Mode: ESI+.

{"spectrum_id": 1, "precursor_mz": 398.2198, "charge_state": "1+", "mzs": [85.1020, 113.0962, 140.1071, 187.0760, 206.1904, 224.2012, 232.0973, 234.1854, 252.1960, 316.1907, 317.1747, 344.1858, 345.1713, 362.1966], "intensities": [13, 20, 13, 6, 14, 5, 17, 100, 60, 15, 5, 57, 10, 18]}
Composition C20H32NO7+; not identified further. Confidence 0.93. RT 45.0 min.
Assigned peaks: m/z 362.1966 C20H28NO5+ (2 H2O lost); m/z 345.1713 C20H25O5+ (2 H2O + NH3 lost); m/z 344.1858 C20H26NO4+ (3 H2O lost); m/z 317.1747 C19H25O4+ (CH7NO3 lost); m/z 316.1907 C19H26NO3+ (CH6O4 lost); m/z 252.1960 C15H26NO2+; m/z 234.1854 C15H24NO+; m/z 224.2012 C14H26NO+; m/z 206.1904 C14H24N+; m/z 187.0760 C12H11O2+; m/z 140.1071 C8H14NO+; m/z 113.0962 C7H13O+; m/z 85.1020 C6H13+

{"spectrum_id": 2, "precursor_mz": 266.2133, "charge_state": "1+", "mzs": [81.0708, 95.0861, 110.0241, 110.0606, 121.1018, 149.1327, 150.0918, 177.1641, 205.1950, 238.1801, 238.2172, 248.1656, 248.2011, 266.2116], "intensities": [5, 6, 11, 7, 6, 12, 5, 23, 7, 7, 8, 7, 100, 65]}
Likely formula C16H27NO2 ([M+H]+, ion C16H28NO2+). Confidence 0.77. RT 45.0 min.
Assigned peaks: m/z 266.2116 C16H28NO2+ (precursor); m/z 248.2011 C16H26NO+ (H2O lost); m/z 238.2172 C15H28NO+ (CO lost); m/z 238.1801 C14H24NO2+ (C2H4 lost); m/z 205.1950 C15H25+ (CH3NO2 lost); m/z 177.1641 C13H21+ (C3H7NO2 lost); m/z 150.0918 C9H12NO+; m/z 149.1327 C11H17+; m/z 121.1018 C9H13+; m/z 110.0606 C6H8NO+; m/z 110.0241 C5H4NO2+; m/z 95.0861 C7H11+; m/z 81.0708 C6H9+

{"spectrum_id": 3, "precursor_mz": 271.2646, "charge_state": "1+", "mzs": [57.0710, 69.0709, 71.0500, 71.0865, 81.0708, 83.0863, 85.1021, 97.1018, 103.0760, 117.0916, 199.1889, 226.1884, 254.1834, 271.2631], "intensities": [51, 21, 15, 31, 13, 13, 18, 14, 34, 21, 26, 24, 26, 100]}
Likely formula C17H34O2 ([M+H]+, ion C17H35O2+). Confidence 0.95. RT 45.0 min.
Structure candidates for C17H34O2 [M+H]+, most likely first: Methyl hexadecanoate, CCCCCCCCCCCCCCCC(=O)OC: 37%; other: 63%
Assigned peaks: m/z 271.2631 C17H35O2+ (precursor); m/z 117.0916 C6H13O2+; m/z 103.0760 C5H11O2+; m/z 97.1018 C7H13+; m/z 85.1021 C6H13+; m/z 83.0863 C6H11+; m/z 81.0708 C6H9+; m/z 71.0865 C5H11+; m/z 71.0500 C4H7O+; m/z 69.0709 C5H9+; m/z 57.0710 C4H9+

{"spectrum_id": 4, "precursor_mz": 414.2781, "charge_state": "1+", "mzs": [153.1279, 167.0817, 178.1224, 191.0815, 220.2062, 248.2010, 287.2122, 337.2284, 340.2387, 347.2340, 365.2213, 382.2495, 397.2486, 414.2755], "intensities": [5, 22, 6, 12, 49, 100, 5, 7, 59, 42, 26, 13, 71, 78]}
Composition C24H36N3O3+; not identified further. Confidence 1.00. RT 45.0 min.
Assigned peaks: m/z 414.2755 C24H36N3O3+ (precursor); m/z 397.2486 C24H33N2O3+ (NH3 lost); m/z 382.2495 C23H32N3O2+ (CH4O lost); m/z 365.2213 C23H29N2O2+ (CH7NO lost); m/z 347.2340 C20H31N2O3+ (C4H5N lost); m/z 340.2387 C21H30N3O+ (C3H6O2 lost); m/z 337.2284 C22H29N2O+ (C2H7NO2 lost); m/z 287.2122 C18H27N2O+; m/z 248.2010 C16H26NO+; m/z 220.2062 C15H26N+; m/z 191.0815 C10H11N2O2+; m/z 178.1224 C11H16NO+; m/z 167.0817 C8H11N2O2+; m/z 153.1279 C10H17O+

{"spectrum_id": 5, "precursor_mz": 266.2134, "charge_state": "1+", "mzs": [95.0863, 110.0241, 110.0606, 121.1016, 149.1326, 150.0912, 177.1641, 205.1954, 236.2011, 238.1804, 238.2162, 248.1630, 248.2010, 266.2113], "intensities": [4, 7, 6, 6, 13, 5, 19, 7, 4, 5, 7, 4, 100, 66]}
Likely formula C16H27NO2 ([M+H]+, ion C16H28NO2+). Confidence 0.78. RT 45.0 min.
Assigned peaks: m/z 266.2113 C16H28NO2+ (precursor); m/z 248.2010 C16H26NO+ (H2O lost); m/z 238.2162 C15H28NO+ (CO lost); m/z 238.1804 C14H24NO2+ (C2H4 lost); m/z 236.2011 C15H26NO+ (CH2O lost); m/z 205.1954 C15H25+ (CH3NO2 lost); m/z 177.1641 C13H21+ (C3H7NO2 lost); m/z 150.0912 C9H12NO+; m/z 149.1326 C11H17+; m/z 121.1016 C9H13+; m/z 110.0606 C6H8NO+; m/z 110.0241 C5H4NO2+; m/z 95.0863 C7H11+

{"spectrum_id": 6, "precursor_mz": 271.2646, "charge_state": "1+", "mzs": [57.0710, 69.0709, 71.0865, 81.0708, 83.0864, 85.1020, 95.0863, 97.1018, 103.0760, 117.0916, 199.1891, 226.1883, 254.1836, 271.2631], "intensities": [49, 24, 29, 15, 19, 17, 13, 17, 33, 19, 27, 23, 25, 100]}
Likely formula C17H34O2 ([M+H]+, ion C17H35O2+). Confidence 0.95. RT 45.0 min.
Structure candidates for C17H34O2 [M+H]+, most likely first: Methyl hexadecanoate, CCCCCCCCCCCCCCCC(=O)OC: 37%; other: 63%
Assigned peaks: m/z 271.2631 C17H35O2+ (precursor); m/z 117.0916 C6H13O2+; m/z 103.0760 C5H11O2+; m/z 97.1018 C7H13+; m/z 95.0863 C7H11+; m/z 85.1020 C6H13+; m/z 83.0864 C6H11+; m/z 81.0708 C6H9+; m/z 71.0865 C5H11+; m/z 69.0709 C5H9+; m/z 57.0710 C4H9+

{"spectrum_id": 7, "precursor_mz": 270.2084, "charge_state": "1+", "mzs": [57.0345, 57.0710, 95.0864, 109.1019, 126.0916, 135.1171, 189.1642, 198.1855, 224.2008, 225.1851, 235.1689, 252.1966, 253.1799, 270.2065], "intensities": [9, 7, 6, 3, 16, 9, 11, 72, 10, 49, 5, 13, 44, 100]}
Ion formula probably C15H28NO3+. Confidence 0.80. RT 45.0 min.
Assigned peaks: m/z 270.2065 C15H28NO3+ (precursor); m/z 253.1799 C15H25O3+ (NH3 lost); m/z 252.1966 C15H26NO2+ (H2O lost); m/z 235.1689 C15H23O2+ (H2O + NH3 lost); m/z 225.1851 C14H25O2+ (CH3NO lost); m/z 224.2008 C14H26NO+ (CH2O2 lost); m/z 198.1855 C12H24NO+ (C3H4O2 lost); m/z 189.1642 C14H21+ (CH7NO3 lost); m/z 135.1171 C10H15+; m/z 126.0916 C7H12NO+; m/z 109.1019 C8H13+; m/z 95.0864 C7H11+; m/z 57.0710 C4H9+; m/z 57.0345 C3H5O+

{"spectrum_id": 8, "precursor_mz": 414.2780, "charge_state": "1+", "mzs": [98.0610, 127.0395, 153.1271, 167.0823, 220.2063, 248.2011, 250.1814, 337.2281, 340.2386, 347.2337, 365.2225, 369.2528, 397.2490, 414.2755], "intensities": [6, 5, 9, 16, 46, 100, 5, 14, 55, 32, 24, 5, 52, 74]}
Composition C24H36N3O3+; not identified further. Confidence 1.00. RT 45.0 min.
Assigned peaks: m/z 414.2755 C24H36N3O3+ (precursor); m/z 397.2490 C24H33N2O3+ (NH3 lost); m/z 369.2528 C23H33N2O2+ (CH3NO lost); m/z 365.2225 C23H29N2O2+ (CH7NO lost); m/z 347.2337 C20H31N2O3+ (C4H5N lost); m/z 340.2386 C21H30N3O+ (C3H6O2 lost); m/z 337.2281 C22H29N2O+ (C2H7NO2 lost); m/z 250.1814 C15H24NO2+; m/z 248.2011 C16H26NO+; m/z 220.2063 C15H26N+; m/z 167.0823 C8H11N2O2+; m/z 153.1271 C10H17O+; m/z 127.0395 C6H7O3+; m/z 98.0610 C5H8NO+

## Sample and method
Sample origin: Streptomyces coelicolor
MS platform: Diones UltiMate 3000
Study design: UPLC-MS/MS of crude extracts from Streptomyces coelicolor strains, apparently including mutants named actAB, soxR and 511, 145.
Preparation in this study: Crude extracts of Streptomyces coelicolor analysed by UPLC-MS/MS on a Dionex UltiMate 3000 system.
Data set: Streptomyces data August 2019
Accession: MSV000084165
